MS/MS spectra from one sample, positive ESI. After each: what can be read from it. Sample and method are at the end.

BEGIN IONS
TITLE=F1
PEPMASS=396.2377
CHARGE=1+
379.2117 63 C21H31O6+
361.2007 94 C21H29O5+
343.1901 35 C21H27O4+
329.1743 38 C20H25O4+
325.1795 53 C21H25O3+
311.1638 62 C20H23O3+
295.1537 35 C16H23O5+
293.1532 100 C20H21O2+
287.1277 40
273.1119 44
269.1532 30 C18H21O2+
265.1586 44 C19H21O+
191.0701 52 C11H11O3+
149.0597 81 C9H9O2+
END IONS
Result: Likely formula C21H30O6 ([M+NH4]+, ion C21H34NO6+). Confidence 0.99. tR 8.6 min.

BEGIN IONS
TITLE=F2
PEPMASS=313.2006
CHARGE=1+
295.1940 26
277.1797 49 C17H25O3+
263.1646 30 C16H23O3+
245.1535 54 C16H21O2+
235.1691 31 C15H23O2+
217.1586 44 C15H21O+
171.1017 100 C9H15O3+
137.0597 41 C8H9O2+
121.1013 34
119.0858 28 C9H11+
111.0807 34 C7H11O+
107.0859 63 C8H11+
95.0860 37 C7H11+
93.0704 31 C7H9+
END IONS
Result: Ion formula C17H29O5+; adduct and structure open. Confidence 1.00. tR 8.8 min.

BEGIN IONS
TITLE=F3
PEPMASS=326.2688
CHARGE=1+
308.2581 100 C19H34NO2+
290.2477 12 C19H32NO+
181.1586 40 C12H21O+
139.0753 18 C8H11O2+
119.0857 6 C9H11+
112.0760 12 C6H10NO+
110.0604 24 C6H8NO+
97.1016 8 C7H13+
94.0656 14 C6H8N+
93.0704 7 C7H9+
83.0861 6 C6H11+
82.0657 43 C5H8N+
81.0705 8 C6H9+
80.0501 15 C5H6N+
END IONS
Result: Ion formula C19H36NO3+; adduct and structure open. Confidence 0.99. tR 9.0 min.

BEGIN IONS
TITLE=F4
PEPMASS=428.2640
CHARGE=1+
379.2129 28 C21H31O6+
361.2010 47 C21H29O5+
351.2165 31 C20H31O5+
347.1851 35 C20H27O5+
333.2055 29 C20H29O4+
329.1743 58 C20H25O4+
319.1898 32 C19H27O4+
311.1637 30 C20H23O3+
301.1793 48 C19H25O3+
195.1015 68 C11H15O3+
181.1222 100 C11H17O2+
163.1116 58 C11H15O+
143.0702 46 C7H11O3+
115.0756 26 C6H11O2+
END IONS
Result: Likely formula C22H34O7 ([M+NH4]+, ion C22H38NO7+). Confidence 0.97. tR 8.2 min.

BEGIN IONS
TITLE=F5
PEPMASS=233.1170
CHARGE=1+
233.1173 100 C14H17O3+ precursor
215.1429 44
215.1070 24 C14H15O2+
201.0910 99 C13H13O2+
187.1481 35
173.1324 37
173.0961 97 C12H13O+
159.1167 42 C12H15+
159.0804 85 C11H11O+
155.0855 25 C12H11+
145.1012 49
131.0856 52
119.0857 25 C9H11+
105.0702 24 C8H9+
END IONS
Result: Ion formula C14H17O3+; adduct and structure open. Confidence 1.00. tR 8.7 min.

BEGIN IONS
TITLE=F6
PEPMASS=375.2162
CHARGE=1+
375.2161 8 C22H31O5+ precursor
343.1902 37 C21H27O4+
315.1953 10 C20H27O3+
311.1639 100 C20H23O3+
293.1534 18 C20H21O2+
283.1688 16 C19H23O2+
269.1534 70 C18H21O2+
265.1585 18 C19H21O+
217.1222 35 C14H17O2+
185.0960 20 C13H13O+
157.1011 31 C12H13+
145.1011 11
143.0703 23 C7H11O3+
115.0756 21 C6H11O2+
END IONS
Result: Ion formula C22H31O5+; adduct and structure open. Confidence 0.99. tR 8.6 min.

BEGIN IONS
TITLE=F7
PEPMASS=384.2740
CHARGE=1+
201.1272 61 C14H17O+
183.1167 76 C14H15+
161.0960 59 C11H13O+
157.1011 71 C12H13+
145.1011 78
143.0855 67 C11H11+
133.1012 74
131.0856 99
119.0857 65 C9H11+
117.0701 100 C9H9+
105.0702 61 C8H9+
93.0703 70 C7H9+
91.0547 80 C7H7+
81.0705 65 C6H9+
END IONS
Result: Ion formula C21H38NO5+; adduct and structure open. Confidence 0.99. tR 8.9 min.

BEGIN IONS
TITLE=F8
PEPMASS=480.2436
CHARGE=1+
291.1435 20 C13H23O7+
259.1170 26 C12H19O6+
205.1067 21 C9H17O5+
173.0812 23 C8H13O4+
155.0703 100 C8H11O3+
119.0851 8 C9H11+
119.0705 27 C5H11O3+
109.0651 8 C7H9O+
107.0859 9 C8H11+
105.0702 8 C8H9+
101.0601 27 C5H9O2+
95.0861 8 C7H11+
93.0704 8 C7H9+
87.0446 58 C4H7O2+
END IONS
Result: Likely formula C21H34O11 ([M+NH4]+, ion C21H38NO11+). Class: Carboxylic acids and derivatives. Confidence 0.98. tR 8.5 min.

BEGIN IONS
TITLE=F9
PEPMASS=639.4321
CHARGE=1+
639.4332 19 C33H59N4O8+ precursor
452.3117 9 C24H42N3O5+
355.2588 4
307.2013 14 C17H27N2O3+
285.1807 58 C14H25N2O4+
281.1859 6 C15H25N2O3+
267.1702 4
210.1124 32 C11H16NO3+
182.1539 12 C11H20NO+
170.1175 16 C9H16NO2+
146.1175 28 C7H16NO2+
100.1124 100 C6H14N+
97.0652 4 C6H9O+
88.0762 31 C4H10NO+
END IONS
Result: Likely formula C33H58N4O8 ([M+H]+, ion C33H59N4O8+). Confidence 0.91. tR 8.5 min.

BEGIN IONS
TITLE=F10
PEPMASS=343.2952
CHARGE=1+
311.1638 39
293.1529 8
283.1687 3
269.1533 38
265.1585 8
243.1377 3
240.2319 100 C15H30NO+
223.1479 3
157.1010 3
145.1011 4
119.0857 3
109.1014 3
95.0860 3
81.0704 2
END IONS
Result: Ion formula C19H39N2O3+; adduct and structure open. Class: Carboxylic acids and derivatives. Confidence 1.00. tR 8.6 min.

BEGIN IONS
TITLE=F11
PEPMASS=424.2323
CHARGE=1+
407.2067 6 C22H31O7+
389.1950 6 C22H29O6+
375.1804 8 C21H27O6+
357.1694 9 C21H25O5+
347.1850 5 C20H27O5+
343.1537 4 C20H23O5+
325.1436 6 C20H21O4+
297.1484 5 C19H21O3+
283.1327 6
249.1119 9 C14H17O4+
229.1424 5
193.0496 100 C10H9O4+
143.0703 21 C7H11O3+
115.0756 13 C6H11O2+
END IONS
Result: Likely formula C22H30O7 ([M+NH4]+, ion C22H34NO7+). Confidence 0.91. tR 8.9 min.

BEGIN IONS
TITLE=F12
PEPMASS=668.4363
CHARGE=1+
668.4379 100 C36H62NO10+ precursor
650.4273 15 C36H60NO9+
298.2016 9 C16H28NO4+
280.1909 7 C16H26NO3+
175.1480 6 C13H19+
155.1066 7 C9H15O2+
137.0962 6 C9H13O+
121.1014 12
119.0858 8 C9H11+
111.0808 10 C7H11O+
107.0859 11 C8H11+
93.0704 7 C7H9+
88.0399 28 C3H6NO2+
85.0654 6 C5H9O+
END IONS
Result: Ion formula C36H62NO10+; adduct and structure open. Confidence 0.99. tR 8.4 min.

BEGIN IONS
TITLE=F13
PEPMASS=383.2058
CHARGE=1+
365.1963 11 C20H29O6+
351.1801 18 C19H27O6+
333.1695 56 C19H25O5+
305.1745 18 C18H25O4+
301.1432 59 C18H21O4+
283.1328 10 C18H19O3+
273.1483 100 C17H21O3+
255.1378 19 C17H19O2+
245.1534 12 C16H21O2+
227.1429 16
205.0858 9 C12H13O3+
189.0909 10 C12H13O2+
177.0909 31 C11H13O2+
129.0911 24 C7H13O2+
END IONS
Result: Ion formula C20H31O7+; adduct and structure open. Confidence 0.99. tR 8.1 min.

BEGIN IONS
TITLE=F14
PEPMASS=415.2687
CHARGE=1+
365.2325 44 C21H33O5+
347.2215 100 C21H31O4+
329.2109 80 C21H29O3+
311.2000 49 C21H27O2+
179.1066 74 C11H15O2+
163.1117 27 C11H15O+
161.0960 34 C11H13O+
151.1117 89 C10H15O+
135.0805 29
133.1012 57
119.0857 31 C9H11+
107.0859 54 C8H11+
95.0860 27 C7H11+
93.0703 29 C7H9+
END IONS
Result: Likely formula C22H38O7 ([M+H]+, ion C22H39O7+). Confidence 0.94. tR 8.2 min.

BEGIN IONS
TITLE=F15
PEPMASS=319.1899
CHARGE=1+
319.1896 100 C19H27O4+ precursor
301.1797 53 C19H25O3+
259.1328 42 C16H19O3+
173.0960 41 C12H13O+
157.1010 40 C12H13+
145.1011 42
131.0855 44
121.0649 41 C8H9O+
119.0857 47 C9H11+
109.0651 45 C7H9O+
107.0858 50 C8H11+
105.0702 47 C8H9+
93.0704 51 C7H9+
81.0704 50 C6H9+
END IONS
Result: Ion formula C19H27O4+; adduct and structure open. Confidence 1.00. tR 8.5 min.

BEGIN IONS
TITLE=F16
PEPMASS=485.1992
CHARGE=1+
485.1992 100 C21H34NaO11+ precursor
385.1471 9 C16H26NaO9+
381.1521 20 C17H26NaO8+
299.1101 25 C12H20NaO7+
295.1152 39 C13H20NaO6+
281.0995 8 C12H18NaO6+
213.0734 16 C8H14NaO5+
209.0786 18 C9H14NaO4+
195.0630 15 C8H12NaO4+
133.1012 2
119.0858 3 C9H11+
109.0653 2 C7H9O+
107.0860 2 C8H11+
105.0704 2 C8H9+
END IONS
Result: Likely formula C21H34O11 ([M+Na]+, ion C21H34NaO11+). Class: Carboxylic acids and derivatives. Confidence 0.97. tR 8.4 min.
Structure candidates for C21H34O11 [M+Na]+, most likely first: COC(=O)CC(C)OC(=O)CC(C)OC(=O)CC(C)OC(=O)CC(C)OC(=O)CC(C)O (in silico) 23%; something else 77%

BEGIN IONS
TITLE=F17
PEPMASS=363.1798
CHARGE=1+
363.1788 100 C20H27O6+ precursor
345.1695 71 C20H25O5+
331.1542 46 C19H23O5+
303.1588 86 C18H23O4+
285.1488 50 C18H21O3+
135.0805 34
131.0856 33
119.0857 47 C9H11+
109.0651 48 C7H9O+
107.0858 40 C8H11+
105.0703 39 C8H9+
95.0859 32 C7H11+
93.0703 39 C7H9+
81.0704 38 C6H9+
END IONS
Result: Ion formula C20H27O6+; adduct and structure open. Confidence 1.00. tR 8.1 min.

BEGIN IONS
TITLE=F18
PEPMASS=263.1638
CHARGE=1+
263.1640 100 C16H23O3+ precursor
245.1536 19 C16H21O2+
231.1015 12
203.1429 16 C14H19O+
203.1065 15 C13H15O2+
189.1273 18 C13H17O+
189.0911 14 C12H13O2+
185.1323 11 C14H17+
161.0960 14 C11H13O+
157.1012 11 C12H13+
149.0961 20
147.0804 15 C10H11O+
133.1012 12
119.0857 15 C9H11+
END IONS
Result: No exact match. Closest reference: Damsin, C=C1C(=O)OC2C1CCC(C)C1CCC(=O)C12C ([M+H]+ 249.1485), shifted by +14.0157 (+CH2). Formula C16H22O3, [M+H]+. The link is tentative. tR 8.5 min.

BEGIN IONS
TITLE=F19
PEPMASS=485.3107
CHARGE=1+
201.1120 100 C10H17O4+
183.1018 74 C10H15O3+
165.0911 54 C10H13O2+
147.0806 31 C10H11O+
141.0911 62 C8H13O2+
137.0962 28 C9H13O+
133.1013 26
123.0807 53
119.0858 55 C9H11+
107.0859 24 C8H11+
105.0703 30 C8H9+
95.0860 37 C7H11+
93.0704 27 C7H9+
81.0706 26 C6H9+
END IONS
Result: Ion formula C26H45O8+; adduct and structure open. Confidence 0.95. tR 8.2 min.

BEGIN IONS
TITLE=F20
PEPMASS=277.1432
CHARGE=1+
277.1429 100 C16H21O4+ precursor
259.1691 27
259.1331 67 C16H19O3+
245.1174 30 C15H17O3+
241.1221 31 C16H17O2+
231.1378 82 C15H19O2+
217.1222 56 C14H17O2+
203.1066 33 C13H15O2+
199.1118 30 C14H15O+
189.0909 27 C12H13O2+
171.1170 26 C13H15+
157.1011 26 C12H13+
137.0597 50 C8H9O2+
93.0703 24 C7H9+
END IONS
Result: Ion formula C16H21O4+; adduct and structure open. Confidence 0.99. tR 8.9 min.

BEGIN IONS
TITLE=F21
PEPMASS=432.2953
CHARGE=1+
379.2476 20 C22H35O5+
365.2320 72 C21H33O5+
347.2213 100 C21H31O4+
329.2108 58 C21H29O3+
311.2001 31
219.1377 13 C14H19O2+
179.1065 45 C11H15O2+
163.1116 14 C11H15O+
161.0959 15 C11H13O+
151.1116 44 C10H15O+
135.1168 14 C10H15+
135.0804 13
133.1012 27
107.0858 23 C8H11+
END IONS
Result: Ion formula C22H42NO7+; adduct and structure open. Confidence 0.97. tR 8.2 min.

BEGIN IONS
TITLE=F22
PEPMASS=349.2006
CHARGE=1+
349.1993 100 C20H29O5+ precursor
331.1895 36
275.1276 47 C16H19O4+
145.1012 45
135.0805 39
133.1012 38
131.0856 41
121.1014 37
119.0857 46 C9H11+
107.0859 50 C8H11+
105.0702 42 C8H9+
95.0860 39 C7H11+
93.0704 44 C7H9+
81.0705 41 C6H9+
END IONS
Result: Ion formula C20H29O5+; adduct and structure open. Confidence 1.00. tR 8.9 min.

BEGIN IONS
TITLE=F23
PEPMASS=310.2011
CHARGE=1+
292.1904 100 C17H26NO3+
278.1748 32 C16H24NO3+
268.2058 7
260.1649 3
252.1747 3
242.1540 3
159.1166 3
150.0911 7 C9H12NO+
149.0835 3
136.0756 7 C8H10NO+
105.0702 3
95.0860 3
93.0704 3
81.0704 3
END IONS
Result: Ion formula C17H28NO4+; adduct and structure open. Confidence 1.00. tR 8.2 min.

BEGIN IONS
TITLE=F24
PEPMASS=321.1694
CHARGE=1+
321.1685 100 C18H25O5+ precursor
303.1957 32
303.1594 36 C18H23O4+
289.1437 32 C17H21O4+
261.1488 35 C16H21O3+
243.1381 33 C16H19O2+
153.0546 39 C8H9O3+
145.1011 33
133.1012 31
119.0857 37 C9H11+
109.0651 31 C7H9O+
107.0859 41 C8H11+
93.0703 33 C7H9+
81.0705 33 C6H9+
END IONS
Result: Ion formula C18H25O5+; adduct and structure open. Confidence 0.99. tR 8.3 min.

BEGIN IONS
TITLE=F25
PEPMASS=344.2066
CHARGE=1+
295.1542 10 C16H23O5+
277.1432 4
263.1276 3
217.1224 3
199.1118 3
187.0964 100 C9H15O4+
169.0860 12 C9H13O3+
151.0754 3
129.0547 5 C6H9O3+
127.0755 15 C7H11O2+
109.0651 4
99.0808 7 C6H11O+
95.0495 3
85.0653 3
END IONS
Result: Likely formula C17H26O6 ([M+NH4]+, ion C17H30NO6+). Confidence 0.99. tR 9.0 min.

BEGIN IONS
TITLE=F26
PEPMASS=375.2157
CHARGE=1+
375.2149 100 C22H31O5+ precursor
311.1640 19 C20H23O3+
165.0547 26 C9H9O3+
157.1012 17 C12H13+
145.1012 18
135.0804 18
131.0856 18
119.0857 20 C9H11+
109.0651 19 C7H9O+
107.0859 21 C8H11+
105.0703 19 C8H9+
95.0860 18 C7H11+
93.0704 20 C7H9+
81.0705 19 C6H9+
END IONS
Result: Best ion formula, uncertain: C22H31O5+. Confidence 0.72. tR 9.0 min.

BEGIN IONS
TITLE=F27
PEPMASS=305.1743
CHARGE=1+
305.1737 100 C18H25O4+ precursor
287.1645 29 C18H23O3+
245.1539 20 C16H21O2+
245.1176 25 C15H17O3+
171.1168 23 C13H15+
157.1011 21 C12H13+
133.1013 21
121.1014 21
119.0857 24 C9H11+
109.0651 21 C7H9O+
107.0859 23 C8H11+
105.0702 21 C8H9+
95.0860 22 C7H11+
81.0705 22 C6H9+
END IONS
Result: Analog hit: parthenolide | C=C1C(=O)OC2C1CCC(C)=CCCC1(C)OC21 | [M+H]+ | delta +56.0262 | +C3H4O. So [M+H]+ of C18H24O4. The link is tentative. tR 8.9 min.

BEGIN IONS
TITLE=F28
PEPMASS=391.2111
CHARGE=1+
391.2084 31 C22H31O6+ precursor
327.1580 12
299.1639 22 C19H23O3+
173.0961 100 C12H13O+
161.0960 13 C11H13O+
149.0960 13
149.0233 63 C8H5O3+
135.0805 11
131.0856 11
119.0858 12 C9H11+
109.0651 11 C7H9O+
105.0702 12 C8H9+
93.0704 12 C7H9+
81.0705 11 C6H9+
END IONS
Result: Ion formula C22H31O6+; adduct and structure open. Confidence 0.99. tR 8.9 min.

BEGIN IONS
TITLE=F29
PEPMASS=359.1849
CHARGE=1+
359.1835 100 C21H27O5+ precursor
327.1592 29 C20H23O4+
309.1482 89 C20H21O3+
299.1643 27 C19H23O3+
281.1534 61 C19H21O2+
267.1379 25 C18H19O2+
239.1430 27 C17H19O+
217.0855 35 C13H13O3+
186.0912 30
173.0960 43 C12H13O+
149.0961 24
95.0860 25 C7H11+
93.0704 30 C7H9+
81.0705 26 C6H9+
END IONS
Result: Ion formula C21H27O5+; adduct and structure open. Confidence 1.00. tR 8.7 min.

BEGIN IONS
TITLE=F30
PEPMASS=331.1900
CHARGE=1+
331.1899 100 C20H27O4+ precursor
313.1797 43
171.1167 31 C13H15+
157.1011 29 C12H13+
145.1012 34
133.1013 34
131.0856 34
121.1014 31
119.0857 38 C9H11+
107.0859 37 C8H11+
105.0702 37 C8H9+
95.0860 31 C7H11+
93.0704 31 C7H9+
81.0705 34 C6H9+
END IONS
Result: Level 3: related to the [M+H]+ ion of 4-Androsten-11beta-ol-3,17-dione, CC12CC(O)C3C(CCC4=CC(=O)CCC43C)C1CCC2=O, with +CO (+27.9949 Da). Likely C20H26O4, observed as [M+H]+. Treat the relationship as a lead only. tR 9.0 min.

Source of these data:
Source given for the study: environmental samples
Acquired on: Q Exactive
Material: seawater dissolved organic matter
Extract: PPL solid-phase extraction
Dataset: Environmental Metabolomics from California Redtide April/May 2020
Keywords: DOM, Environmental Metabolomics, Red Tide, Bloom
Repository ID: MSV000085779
